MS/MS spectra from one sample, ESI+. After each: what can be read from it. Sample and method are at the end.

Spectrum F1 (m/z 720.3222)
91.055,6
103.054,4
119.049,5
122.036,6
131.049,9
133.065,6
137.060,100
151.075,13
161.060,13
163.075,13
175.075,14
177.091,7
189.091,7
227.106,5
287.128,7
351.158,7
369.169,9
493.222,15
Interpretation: Ion C36H50NO14+, likely [M+NH4]+ of C36H46O14; structure open. CE 27.5.
Peaks:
- 493.222 C29H33O7+
- 369.169 C22H25O5+
- 287.128 C17H19O4+
- 227.106 C15H15O2+
- 189.091 C12H13O2+
- 177.091 C11H13O2+
- 175.075 C11H11O2+
- 163.075 C10H11O2+
- 161.060 C10H9O2+
- 151.075 C9H11O2+
- 137.060 C8H9O2+
- 133.065 C9H9O+
- 131.049 C9H7O+
- 119.049 C8H7O+
- 103.054 C8H7+
- 91.055 C7H7+

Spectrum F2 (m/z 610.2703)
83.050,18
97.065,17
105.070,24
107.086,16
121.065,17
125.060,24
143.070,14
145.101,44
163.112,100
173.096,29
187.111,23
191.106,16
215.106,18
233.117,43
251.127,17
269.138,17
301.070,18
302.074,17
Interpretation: Ion C26H44NO15+, likely [M+NH4]+ of C26H40O15; structure open. CE 27.5.
Peaks:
- 301.070 C16H13O6+
- 251.127 C14H19O4+
- 233.117 C14H17O3+
- 215.106 C14H15O2+
- 191.106 C12H15O2+
- 187.111 C13H15O+
- 173.096 C12H13O+
- 163.112 C11H15O+
- 145.101 C11H13+
- 143.070 C7H11O3+
- 125.060 C7H9O2+
- 121.065 C8H9O+
- 107.086 C8H11+
- 105.070 C8H9+
- 97.065 C6H9O+
- 83.050 C5H7O+

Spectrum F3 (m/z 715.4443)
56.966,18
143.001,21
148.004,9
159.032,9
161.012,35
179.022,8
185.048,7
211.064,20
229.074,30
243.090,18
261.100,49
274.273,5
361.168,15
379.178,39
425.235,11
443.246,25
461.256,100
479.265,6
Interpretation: No annotation. CE 27.5.

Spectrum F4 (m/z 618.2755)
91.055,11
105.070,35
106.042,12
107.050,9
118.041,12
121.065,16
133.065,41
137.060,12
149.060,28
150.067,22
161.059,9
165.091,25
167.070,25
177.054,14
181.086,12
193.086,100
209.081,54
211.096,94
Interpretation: Ion C28H44NO14+, likely [M+NH4]+ of C28H40O14; structure open. CE 27.5.
Peaks:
- 211.096 C11H15O4+
- 209.081 C11H13O4+
- 193.086 C11H13O3+
- 181.086 C10H13O3+
- 177.054 C10H9O3+
- 167.070 C9H11O3+
- 165.091 C10H13O2+
- 161.059 C10H9O2+
- 150.067 C9H10O2+•
- 149.060 C9H9O2+
- 137.060 C8H9O2+
- 133.065 C9H9O+
- 121.065 C8H9O+
- 118.041 C8H6O+•
- 107.050 C7H7O+
- 106.042 C7H6O+•
- 105.070 C8H9+
- 91.055 C7H7+

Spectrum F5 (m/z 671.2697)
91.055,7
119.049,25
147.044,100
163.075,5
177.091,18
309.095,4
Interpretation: The ion is C35H43O13+. CE 27.5.
Peaks:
- 177.091 C11H13O2+
- 163.075 C10H11O2+
- 147.044 C9H7O2+
- 119.049 C8H7O+
- 91.055 C7H7+

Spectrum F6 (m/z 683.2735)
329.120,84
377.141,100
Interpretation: Not annotated. CE 27.5.

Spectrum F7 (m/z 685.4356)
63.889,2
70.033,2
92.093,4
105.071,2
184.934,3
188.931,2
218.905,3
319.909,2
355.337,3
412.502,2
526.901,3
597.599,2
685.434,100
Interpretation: No confident match or formula. CE 27.5.

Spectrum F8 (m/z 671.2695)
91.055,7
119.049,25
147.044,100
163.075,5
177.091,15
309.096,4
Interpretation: The ion is C35H43O13+. CE 27.5.
Peaks:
- 177.091 C11H13O2+
- 163.075 C10H11O2+
- 147.044 C9H7O2+
- 119.049 C8H7O+
- 91.055 C7H7+

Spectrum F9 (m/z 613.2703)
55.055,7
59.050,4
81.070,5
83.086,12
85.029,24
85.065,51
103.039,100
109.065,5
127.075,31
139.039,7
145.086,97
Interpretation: C26H45O16+ fits the precursor and fragments; [M+H]+ of C26H44O16. Structure not assigned. CE 27.5.
Peaks:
- 145.086 C7H13O3+
- 139.039 C7H7O3+
- 127.075 C7H11O2+
- 109.065 C7H9O+
- 103.039 C4H7O3+
- 85.065 C5H9O+
- 85.029 C4H5O2+
- 83.086 C6H11+
- 81.070 C6H9+
- 59.050 C3H7O+
- 55.055 C4H7+

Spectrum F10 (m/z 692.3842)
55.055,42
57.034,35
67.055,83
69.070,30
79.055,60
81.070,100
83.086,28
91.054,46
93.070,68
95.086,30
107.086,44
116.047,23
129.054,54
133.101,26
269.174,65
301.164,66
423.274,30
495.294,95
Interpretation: Ion C33H58NO14+, likely [M+NH4]+ of C33H54O14; structure open. CE 27.5.
Peaks:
- 495.294 C27H43O8+
- 423.274 C24H39O6+
- 133.101 C10H13+
- 129.054 C6H9O3+
- 107.086 C8H11+
- 95.086 C7H11+
- 93.070 C7H9+
- 91.054 C7H7+
- 83.086 C6H11+
- 81.070 C6H9+
- 79.055 C6H7+
- 69.070 C5H9+
- 67.055 C5H7+
- 57.034 C3H5O+
- 55.055 C4H7+

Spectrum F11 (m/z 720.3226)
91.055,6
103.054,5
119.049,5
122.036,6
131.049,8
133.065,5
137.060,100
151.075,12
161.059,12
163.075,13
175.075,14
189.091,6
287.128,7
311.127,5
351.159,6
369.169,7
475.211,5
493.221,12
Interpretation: Ion C36H50NO14+, likely [M+NH4]+ of C36H46O14; structure open. CE 27.5.
Peaks:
- 493.221 C29H33O7+
- 369.169 C22H25O5+
- 351.159 C22H23O4+
- 287.128 C17H19O4+
- 189.091 C12H13O2+
- 175.075 C11H11O2+
- 163.075 C10H11O2+
- 161.059 C10H9O2+
- 151.075 C9H11O2+
- 137.060 C8H9O2+
- 133.065 C9H9O+
- 131.049 C9H7O+
- 119.049 C8H7O+
- 103.054 C8H7+
- 91.055 C7H7+

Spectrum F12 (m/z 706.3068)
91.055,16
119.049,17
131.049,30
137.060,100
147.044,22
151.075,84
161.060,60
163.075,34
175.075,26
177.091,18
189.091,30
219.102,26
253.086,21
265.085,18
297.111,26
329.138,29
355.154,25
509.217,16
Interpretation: Ion C35H48NO14+, likely [M+NH4]+ of C35H44O14; structure open. CE 27.5.
Peaks:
- 509.217 C29H33O8+
- 355.154 C21H23O5+
- 253.086 C16H13O3+
- 219.102 C13H15O3+
- 189.091 C12H13O2+
- 177.091 C11H13O2+
- 175.075 C11H11O2+
- 163.075 C10H11O2+
- 161.060 C10H9O2+
- 151.075 C9H11O2+
- 147.044 C9H7O2+
- 137.060 C8H9O2+
- 131.049 C9H7O+
- 119.049 C8H7O+
- 91.055 C7H7+

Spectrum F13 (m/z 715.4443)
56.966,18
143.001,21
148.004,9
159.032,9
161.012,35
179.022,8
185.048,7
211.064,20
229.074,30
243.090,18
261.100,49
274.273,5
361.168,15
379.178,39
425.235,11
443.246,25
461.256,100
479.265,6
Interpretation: Unassigned. CE 27.5.

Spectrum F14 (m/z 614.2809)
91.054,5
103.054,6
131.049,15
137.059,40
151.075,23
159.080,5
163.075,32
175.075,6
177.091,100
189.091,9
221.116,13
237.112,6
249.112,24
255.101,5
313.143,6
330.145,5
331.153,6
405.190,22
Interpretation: Ion C29H44NO13+, likely [M+NH4]+ of C29H40O13; structure open. CE 27.5.
Peaks:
- 313.143 C19H21O4+
- 249.112 C14H17O4+
- 237.112 C13H17O4+
- 189.091 C12H13O2+
- 177.091 C11H13O2+
- 175.075 C11H11O2+
- 163.075 C10H11O2+
- 159.080 C11H11O+
- 151.075 C9H11O2+
- 137.059 C8H9O2+
- 131.049 C9H7O+
- 103.054 C8H7+
- 91.054 C7H7+

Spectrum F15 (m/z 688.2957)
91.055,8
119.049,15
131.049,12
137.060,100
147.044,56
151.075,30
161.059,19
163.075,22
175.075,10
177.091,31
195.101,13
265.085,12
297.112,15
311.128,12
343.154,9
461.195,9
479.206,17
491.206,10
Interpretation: Ion C35H46NO13+, likely [M+NH4]+ of C35H42O13; structure open. CE 27.5.
Peaks:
- 491.206 C29H31O7+
- 479.206 C28H31O7+
- 343.154 C20H23O5+
- 311.128 C19H19O4+
- 297.112 C18H17O4+
- 265.085 C17H13O3+
- 195.101 C11H15O3+
- 177.091 C11H13O2+
- 175.075 C11H11O2+
- 163.075 C10H11O2+
- 161.059 C10H9O2+
- 151.075 C9H11O2+
- 147.044 C9H7O2+
- 137.060 C8H9O2+
- 131.049 C9H7O+
- 119.049 C8H7O+
- 91.055 C7H7+

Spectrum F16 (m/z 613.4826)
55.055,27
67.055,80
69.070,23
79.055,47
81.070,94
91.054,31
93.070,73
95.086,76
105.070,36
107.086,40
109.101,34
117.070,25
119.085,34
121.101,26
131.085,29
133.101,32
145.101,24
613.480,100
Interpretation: Ion C39H65O5+, likely [M+H]+ of C39H64O5; structure open. Likely class: Glycerolipids. CE 27.5.
Peaks:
- 613.480 C39H65O5+ precursor
- 145.101 C11H13+
- 133.101 C10H13+
- 131.085 C10H11+
- 121.101 C9H13+
- 119.085 C9H11+
- 117.070 C9H9+
- 109.101 C8H13+
- 107.086 C8H11+
- 105.070 C8H9+
- 95.086 C7H11+
- 93.070 C7H9+
- 91.054 C7H7+
- 81.070 C6H9+
- 79.055 C6H7+
- 69.070 C5H9+
- 67.055 C5H7+
- 55.055 C4H7+

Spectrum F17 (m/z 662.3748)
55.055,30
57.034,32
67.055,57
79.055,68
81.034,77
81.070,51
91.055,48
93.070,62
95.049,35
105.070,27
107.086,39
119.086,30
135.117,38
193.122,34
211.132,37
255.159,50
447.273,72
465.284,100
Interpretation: Ion C32H56NO13+, likely [M+NH4]+ of C32H52O13; structure open. CE 27.5.
Peaks:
- 465.284 C26H41O7+
- 255.159 C14H23O4+
- 211.132 C12H19O3+
- 193.122 C12H17O2+
- 135.117 C10H15+
- 119.086 C9H11+
- 107.086 C8H11+
- 105.070 C8H9+
- 95.049 C6H7O+
- 93.070 C7H9+
- 91.055 C7H7+
- 81.070 C6H9+
- 81.034 C5H5O+
- 79.055 C6H7+
- 67.055 C5H7+
- 57.034 C3H5O+
- 55.055 C4H7+

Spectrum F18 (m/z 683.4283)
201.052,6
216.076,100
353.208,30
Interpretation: No annotation. CE 27.5.

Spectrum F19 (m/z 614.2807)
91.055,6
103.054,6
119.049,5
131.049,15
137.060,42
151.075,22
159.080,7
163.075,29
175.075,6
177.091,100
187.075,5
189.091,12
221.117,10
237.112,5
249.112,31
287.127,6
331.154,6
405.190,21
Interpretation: Ion C29H44NO13+, likely [M+NH4]+ of C29H40O13; structure open. CE 27.5.
Peaks:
- 405.190 C22H29O7+
- 331.154 C19H23O5+
- 249.112 C14H17O4+
- 237.112 C13H17O4+
- 221.117 C13H17O3+
- 189.091 C12H13O2+
- 187.075 C12H11O2+
- 177.091 C11H13O2+
- 175.075 C11H11O2+
- 163.075 C10H11O2+
- 159.080 C11H11O+
- 151.075 C9H11O2+
- 137.060 C8H9O2+
- 131.049 C9H7O+
- 119.049 C8H7O+
- 103.054 C8H7+
- 91.055 C7H7+

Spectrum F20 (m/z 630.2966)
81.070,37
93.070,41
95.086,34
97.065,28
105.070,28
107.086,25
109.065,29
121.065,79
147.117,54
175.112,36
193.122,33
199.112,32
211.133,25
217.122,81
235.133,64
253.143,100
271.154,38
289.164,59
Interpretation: Ion C26H48NO16+, likely [M+NH4]+ of C26H44O16; structure open. CE 27.5.
Peaks:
- 289.164 C14H25O6+
- 271.154 C14H23O5+
- 253.143 C14H21O4+
- 235.133 C14H19O3+
- 217.122 C14H17O2+
- 211.133 C12H19O3+
- 199.112 C14H15O+
- 193.122 C12H17O2+
- 175.112 C12H15O+
- 147.117 C11H15+
- 121.065 C8H9O+
- 109.065 C7H9O+
- 107.086 C8H11+
- 105.070 C8H9+
- 97.065 C6H9O+
- 95.086 C7H11+
- 93.070 C7H9+
- 81.070 C6H9+
Candidates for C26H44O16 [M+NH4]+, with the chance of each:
- CC(CC=CCC(C)C(CC(=O)O)OC1OC(CO)C(O)C(O)C1O)C(CC(=O)O)OC1OC(CO)C(O)C(O)C1O: 0.16
- something else: 0.84

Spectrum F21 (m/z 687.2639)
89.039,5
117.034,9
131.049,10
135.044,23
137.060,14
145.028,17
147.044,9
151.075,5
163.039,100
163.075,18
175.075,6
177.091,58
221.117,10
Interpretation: The ion is C35H43O14+. CE 27.5.
Peaks:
- 221.117 C13H17O3+
- 177.091 C11H13O2+
- 175.075 C11H11O2+
- 163.075 C10H11O2+
- 163.039 C9H7O3+
- 151.075 C9H11O2+
- 147.044 C9H7O2+
- 145.028 C9H5O2+
- 137.060 C8H9O2+
- 135.044 C8H7O2+
- 131.049 C9H7O+
- 117.034 C8H5O+
- 89.039 C7H5+

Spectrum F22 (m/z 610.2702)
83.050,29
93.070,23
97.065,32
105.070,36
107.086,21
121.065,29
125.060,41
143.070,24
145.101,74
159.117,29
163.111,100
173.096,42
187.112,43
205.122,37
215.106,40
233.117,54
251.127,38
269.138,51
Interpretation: Ion C26H44NO15+, likely [M+NH4]+ of C26H40O15; structure open. CE 27.5.
Peaks:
- 269.138 C14H21O5+
- 251.127 C14H19O4+
- 233.117 C14H17O3+
- 215.106 C14H15O2+
- 205.122 C13H17O2+
- 187.112 C13H15O+
- 173.096 C12H13O+
- 163.111 C11H15O+
- 159.117 C12H15+
- 145.101 C11H13+
- 143.070 C7H11O3+
- 125.060 C7H9O2+
- 121.065 C8H9O+
- 107.086 C8H11+
- 105.070 C8H9+
- 97.065 C6H9O+
- 93.070 C7H9+
- 83.050 C5H7O+

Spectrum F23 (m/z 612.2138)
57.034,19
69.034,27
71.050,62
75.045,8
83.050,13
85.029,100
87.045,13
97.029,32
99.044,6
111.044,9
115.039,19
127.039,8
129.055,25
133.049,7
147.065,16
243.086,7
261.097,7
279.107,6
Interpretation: Ion C24H38NO17+, likely [M+NH4]+ of C24H34O17; structure open. Likely class: Organooxygen compounds. CE 27.5.
Peaks:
- 279.107 C11H19O8+
- 261.097 C11H17O7+
- 243.086 C11H15O6+
- 147.065 C6H11O4+
- 133.049 C5H9O4+
- 129.055 C6H9O3+
- 127.039 C6H7O3+
- 115.039 C5H7O3+
- 111.044 C6H7O2+
- 99.044 C5H7O2+
- 97.029 C5H5O2+
- 87.045 C4H7O2+
- 85.029 C4H5O2+
- 83.050 C5H7O+
- 75.045 C3H7O2+
- 71.050 C4H7O+
- 69.034 C4H5O+
- 57.034 C3H5O+

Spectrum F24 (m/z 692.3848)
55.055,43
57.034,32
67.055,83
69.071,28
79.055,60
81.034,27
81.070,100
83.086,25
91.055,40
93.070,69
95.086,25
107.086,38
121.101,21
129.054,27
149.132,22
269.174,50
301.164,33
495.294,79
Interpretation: Ion C33H58NO14+, likely [M+NH4]+ of C33H54O14; structure open. CE 27.5.
Peaks:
- 301.164 C15H25O6+
- 149.132 C11H17+
- 129.054 C6H9O3+
- 121.101 C9H13+
- 107.086 C8H11+
- 95.086 C7H11+
- 93.070 C7H9+
- 91.055 C7H7+
- 83.086 C6H11+
- 81.070 C6H9+
- 81.034 C5H5O+
- 79.055 C6H7+
- 69.071 C5H9+
- 67.055 C5H7+
- 57.034 C3H5O+
- 55.055 C4H7+

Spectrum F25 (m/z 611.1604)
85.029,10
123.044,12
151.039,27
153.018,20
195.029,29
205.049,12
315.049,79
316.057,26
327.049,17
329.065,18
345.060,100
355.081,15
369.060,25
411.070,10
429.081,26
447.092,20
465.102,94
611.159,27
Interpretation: The ion is C27H31O16+. Likely class: Flavonoids. CE 27.5.
Peaks:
- 611.159 C27H31O16+ precursor
- 465.102 C21H21O12+
- 447.092 C21H19O11+
- 429.081 C21H17O10+
- 369.060 C19H13O8+
- 355.081 C19H15O7+
- 345.060 C17H13O8+
- 329.065 C17H13O7+
- 205.049 C11H9O4+
- 195.029 C9H7O5+
- 153.018 C7H5O4+
- 151.039 C8H7O3+
- 123.044 C7H7O2+
- 85.029 C4H5O2+

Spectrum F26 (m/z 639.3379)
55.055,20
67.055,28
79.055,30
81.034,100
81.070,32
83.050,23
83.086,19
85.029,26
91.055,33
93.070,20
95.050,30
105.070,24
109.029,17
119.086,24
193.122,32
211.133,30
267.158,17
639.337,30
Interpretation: Best ion formula, uncertain: C33H51O12+. CE 27.5.
Peaks:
- 639.337 C33H51O12+ precursor
- 211.133 C12H19O3+
- 193.122 C12H17O2+
- 119.086 C9H11+
- 109.029 C6H5O2+
- 105.070 C8H9+
- 95.050 C6H7O+
- 93.070 C7H9+
- 91.055 C7H7+
- 85.029 C4H5O2+
- 83.086 C6H11+
- 83.050 C5H7O+
- 81.070 C6H9+
- 81.034 C5H5O+
- 79.055 C6H7+
- 67.055 C5H7+
- 55.055 C4H7+

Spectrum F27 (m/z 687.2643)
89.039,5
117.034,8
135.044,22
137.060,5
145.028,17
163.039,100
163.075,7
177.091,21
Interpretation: The ion is C35H43O14+. CE 27.5.
Peaks:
- 177.091 C11H13O2+
- 163.075 C10H11O2+
- 163.039 C9H7O3+
- 145.028 C9H5O2+
- 137.060 C8H9O2+
- 135.044 C8H7O2+
- 117.034 C8H5O+
- 89.039 C7H5+

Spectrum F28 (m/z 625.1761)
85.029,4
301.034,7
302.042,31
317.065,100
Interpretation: The ion is C28H33O16+. Likely class: Flavonoids. CE 27.5.
Peaks:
- 317.065 C16H13O7+
- 302.042 C15H10O7+•
- 301.034 C15H9O7+
- 85.029 C4H5O2+

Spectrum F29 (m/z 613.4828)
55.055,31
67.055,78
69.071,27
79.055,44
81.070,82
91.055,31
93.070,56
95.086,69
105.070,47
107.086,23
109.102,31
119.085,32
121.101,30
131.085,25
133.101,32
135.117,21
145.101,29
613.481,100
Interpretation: Ion C39H65O5+, likely [M+H]+ of C39H64O5; structure open. Likely class: Glycerolipids. CE 27.5.
Peaks:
- 613.481 C39H65O5+ precursor
- 145.101 C11H13+
- 135.117 C10H15+
- 133.101 C10H13+
- 131.085 C10H11+
- 121.101 C9H13+
- 119.085 C9H11+
- 109.102 C8H13+
- 107.086 C8H11+
- 105.070 C8H9+
- 95.086 C7H11+
- 93.070 C7H9+
- 91.055 C7H7+
- 81.070 C6H9+
- 79.055 C6H7+
- 69.071 C5H9+
- 67.055 C5H7+
- 55.055 C4H7+

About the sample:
Organism listed for the study: Illicium henryi
Mass spectrometer: Q Exactive
Project: Reference metabolome of Illicium henryi, several tissues, redundant spectra removed
